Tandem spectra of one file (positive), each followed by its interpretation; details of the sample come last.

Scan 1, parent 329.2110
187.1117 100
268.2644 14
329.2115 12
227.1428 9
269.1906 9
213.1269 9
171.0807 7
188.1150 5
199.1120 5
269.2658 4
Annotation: Composition C21H29O3+; not identified further. Confidence 1.00. Eluted at 421 s.
Assigned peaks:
- 329.2115 precursor
- 269.1906 C19H25O+
- 227.1428 C16H19O+
- 213.1269 C15H17O+
- 199.1120 C14H15O+
- 187.1117 C13H15O+
- 171.0807 C12H11O+

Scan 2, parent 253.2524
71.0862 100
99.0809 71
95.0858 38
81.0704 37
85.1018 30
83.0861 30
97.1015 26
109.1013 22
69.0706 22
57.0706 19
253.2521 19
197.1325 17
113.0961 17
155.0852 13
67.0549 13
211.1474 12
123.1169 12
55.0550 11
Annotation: Composition C17H33O+; not identified further. Confidence 1.00. Eluted at 423 s.
Assigned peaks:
- 253.2521 precursor
- 123.1169 C9H15+
- 113.0961 C7H13O+
- 109.1013 C8H13+
- 99.0809 C6H11O+
- 97.1015 C7H13+
- 95.0858 C7H11+
- 85.1018 C6H13+
- 83.0861 C6H11+
- 81.0704 C6H9+
- 71.0862 C5H11+
- 69.0706 C5H9+
- 67.0549 C5H7+
- 57.0706 C4H9+
- 55.0550 C4H7+

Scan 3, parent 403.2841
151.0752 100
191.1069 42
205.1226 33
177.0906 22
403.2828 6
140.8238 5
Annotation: Composition C25H39O4+; not identified further. Confidence 1.00. Eluted at 424 s.
Assigned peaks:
- 403.2828 precursor
- 205.1226 C13H17O2+
- 191.1069 C12H15O2+
- 177.0906 C11H13O2+
- 151.0752 C9H11O2+

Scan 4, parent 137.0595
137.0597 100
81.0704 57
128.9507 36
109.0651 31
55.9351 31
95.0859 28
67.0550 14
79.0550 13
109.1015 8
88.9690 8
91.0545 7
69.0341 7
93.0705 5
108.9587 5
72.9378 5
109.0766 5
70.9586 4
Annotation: Composition C8H9O2+; not identified further. Confidence 1.00. Eluted at 426 s.
Chance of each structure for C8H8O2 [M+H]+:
- 2,5-Dimethyl-1,4-benzoquinone, CC1=CC(=O)C(C)=CC1=O, p=7%
- Phenylacetic acid, O=C(O)Cc1ccccc1, p=5%
- not listed, p=88%
Assigned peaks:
- 137.0597 precursor
- 109.0651 C7H9O+
- 93.0705 C7H9+
- 91.0545 C7H7+
- 81.0704 C6H9+
- 79.0550 C6H7+
- 69.0341 C4H5O+
- 67.0550 C5H7+

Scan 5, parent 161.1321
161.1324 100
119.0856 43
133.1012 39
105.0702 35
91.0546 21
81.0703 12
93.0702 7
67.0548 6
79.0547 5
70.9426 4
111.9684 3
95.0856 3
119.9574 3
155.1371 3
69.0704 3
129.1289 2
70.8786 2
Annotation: Composition C12H17+; not identified further. Confidence 0.99. Eluted at 428 s.
Assigned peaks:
- 161.1324 precursor
- 133.1012 C10H13+
- 119.0856 C9H11+
- 105.0702 C8H9+
- 95.0856 C7H11+
- 93.0702 C7H9+
- 91.0546 C7H7+
- 81.0703 C6H9+
- 79.0547 C6H7+
- 69.0704 C5H9+
- 67.0548 C5H7+

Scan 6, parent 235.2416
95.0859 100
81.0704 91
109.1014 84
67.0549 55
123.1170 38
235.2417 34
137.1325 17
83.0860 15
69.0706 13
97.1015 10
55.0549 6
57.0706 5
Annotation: Composition C17H31+; not identified further. Confidence 1.00. Eluted at 428 s.
Chance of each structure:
- heptadeca-8,10-dien-7-ol, CCCCCCC=CC=CC(O)CCCCCC as [M+H-H2O]+, p=12%
- heptadeca-9,11-dien-8-ol, CCCCCC=CC=CC(O)CCCCCCC as [M+H-H2O]+, p=12%
- heptadeca-7,9-dien-6-ol, CCCCCCCC=CC=CC(O)CCCCC as [M+H-H2O]+, p=12%
- 3Z,6Z,9Z-Heptadecatriene, CCC=CCC=CCC=CCCCCCCC as [M+H]+, p=8%
- not listed, p=56%
Assigned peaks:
- 235.2417 precursor
- 137.1325 C10H17+
- 123.1170 C9H15+
- 109.1014 C8H13+
- 97.1015 C7H13+
- 95.0859 C7H11+
- 83.0860 C6H11+
- 81.0704 C6H9+
- 69.0706 C5H9+
- 67.0549 C5H7+
- 57.0706 C4H9+
- 55.0549 C4H7+

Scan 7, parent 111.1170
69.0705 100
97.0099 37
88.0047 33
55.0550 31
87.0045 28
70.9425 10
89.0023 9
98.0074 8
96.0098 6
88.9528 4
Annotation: Composition C8H15+; not identified further. Confidence 0.99. Eluted at 428 s.
Assigned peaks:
- 69.0705 C5H9+
- 55.0550 C4H7+

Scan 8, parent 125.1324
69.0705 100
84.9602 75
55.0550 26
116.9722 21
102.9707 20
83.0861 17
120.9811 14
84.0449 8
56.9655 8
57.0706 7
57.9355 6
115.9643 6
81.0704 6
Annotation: Composition C9H17+; not identified further. Confidence 0.99. Eluted at 429 s.
Assigned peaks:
- 83.0861 C6H11+
- 81.0704 C6H9+
- 69.0705 C5H9+
- 57.0706 C4H9+
- 55.0550 C4H7+

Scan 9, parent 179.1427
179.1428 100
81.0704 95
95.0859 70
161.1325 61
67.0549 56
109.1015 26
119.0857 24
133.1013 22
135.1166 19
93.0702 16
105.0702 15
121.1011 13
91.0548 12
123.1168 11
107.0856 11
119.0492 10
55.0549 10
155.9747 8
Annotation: Composition C12H19O+; not identified further. Confidence 1.00. Eluted at 429 s.
Assigned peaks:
- 179.1428 precursor
- 161.1325 C12H17+
- 135.1166 C10H15+
- 133.1013 C10H13+
- 123.1168 C9H15+
- 121.1011 C9H13+
- 119.0857 C9H11+
- 109.1015 C8H13+
- 107.0856 C8H11+
- 105.0702 C8H9+
- 95.0859 C7H11+
- 93.0702 C7H9+
- 91.0548 C7H7+
- 81.0704 C6H9+
- 67.0549 C5H7+
- 55.0549 C4H7+

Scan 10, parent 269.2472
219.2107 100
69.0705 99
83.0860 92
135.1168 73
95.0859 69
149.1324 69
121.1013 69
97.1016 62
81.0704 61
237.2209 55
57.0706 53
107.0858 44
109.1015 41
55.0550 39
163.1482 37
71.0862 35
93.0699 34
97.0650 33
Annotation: Composition C17H33O2+; not identified further. Likely class: Fatty Acyls. Confidence 1.00. Eluted at 430 s.
Chance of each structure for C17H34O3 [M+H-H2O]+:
- methyl 7-hydroxyhexadecanoate, CCCCCCCCCC(O)CCCCCC(=O)OC, p=7%
- methyl 10-hydroxyhexadecanoate, CCCCCCC(O)CCCCCCCCC(=O)OC, p=7%
- methyl 8-hydroxyhexadecanoate, CCCCCCCCC(O)CCCCCCC(=O)OC, p=6%
- methyl 6-hydroxyhexadecanoate, CCCCCCCCCCC(O)CCCCC(=O)OC, p=5%
- methyl 9-hydroxyhexadecanoate, CCCCCCCC(O)CCCCCCCC(=O)OC, p=3%
- not listed, p=72%
Assigned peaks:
- 237.2209 C16H29O+
- 219.2107 C16H27+
- 135.1168 C10H15+
- 121.1013 C9H13+
- 109.1015 C8H13+
- 107.0858 C8H11+
- 97.1016 C7H13+
- 97.0650 C6H9O+
- 95.0859 C7H11+
- 93.0699 C7H9+
- 83.0860 C6H11+
- 81.0704 C6H9+
- 71.0862 C5H11+
- 69.0705 C5H9+
- 57.0706 C4H9+
- 55.0550 C4H7+

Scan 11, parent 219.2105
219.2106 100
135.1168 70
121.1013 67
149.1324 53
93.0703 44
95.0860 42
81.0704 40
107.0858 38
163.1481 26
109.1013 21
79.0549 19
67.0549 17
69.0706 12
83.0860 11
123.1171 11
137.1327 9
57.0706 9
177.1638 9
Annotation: Composition C16H27+; not identified further. Confidence 1.00. Eluted at 431 s.
Assigned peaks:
- 219.2106 precursor
- 177.1638 C13H21+
- 163.1481 C12H19+
- 149.1324 C11H17+
- 137.1327 C10H17+
- 135.1168 C10H15+
- 123.1171 C9H15+
- 121.1013 C9H13+
- 109.1013 C8H13+
- 107.0858 C8H11+
- 95.0860 C7H11+
- 93.0703 C7H9+
- 83.0860 C6H11+
- 81.0704 C6H9+
- 79.0549 C6H7+
- 69.0706 C5H9+
- 67.0549 C5H7+
- 57.0706 C4H9+

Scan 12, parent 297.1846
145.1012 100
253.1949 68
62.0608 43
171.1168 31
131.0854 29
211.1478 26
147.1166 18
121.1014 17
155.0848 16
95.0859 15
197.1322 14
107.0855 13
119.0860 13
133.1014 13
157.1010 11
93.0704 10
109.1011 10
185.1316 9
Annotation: Composition C20H25O2+; not identified further. Confidence 0.95. Eluted at 435 s.
Assigned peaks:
- 253.1949 C19H25+
- 211.1478 C16H19+
- 197.1322 C15H17+
- 171.1168 C13H15+
- 157.1010 C12H13+
- 155.0848 C12H11+
- 147.1166 C11H15+
- 145.1012 C11H13+
- 133.1014 C10H13+
- 131.0854 C10H11+
- 121.1014 C9H13+
- 119.0860 C9H11+
- 109.1011 C8H13+
- 107.0855 C8H11+
- 95.0859 C7H11+
- 93.0704 C7H9+

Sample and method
Sample origin: Rattus norvegicus
Mass spectrometer: Q Exactive
Material: feces
Treatment: control diet
Method: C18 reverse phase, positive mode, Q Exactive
Time: time point 2
Latitude and longitude as deposited: 42.06 N, 87.67 W
Extract: methanol-water methanol-water (1:1)
Strain: Sprague Dawley
Project: ONR Primary - Stool and Plasma
Accession: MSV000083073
